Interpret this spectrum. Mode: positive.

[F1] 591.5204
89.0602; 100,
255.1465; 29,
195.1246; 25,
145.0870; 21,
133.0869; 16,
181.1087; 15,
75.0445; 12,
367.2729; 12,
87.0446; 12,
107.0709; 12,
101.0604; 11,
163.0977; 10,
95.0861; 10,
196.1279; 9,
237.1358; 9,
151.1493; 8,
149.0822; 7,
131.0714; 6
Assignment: Ion formula C34H71O7+; adduct and structure open. This ion alone may not settle the call. (p = 0.91). RT = 11.2 min

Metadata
Organism: Burkholderia
Instrument: Orbitrap ID-X
Method: Orbitrap ID-X LC-MS/MS
Genotype: empty vector control
Extract: butanol
Data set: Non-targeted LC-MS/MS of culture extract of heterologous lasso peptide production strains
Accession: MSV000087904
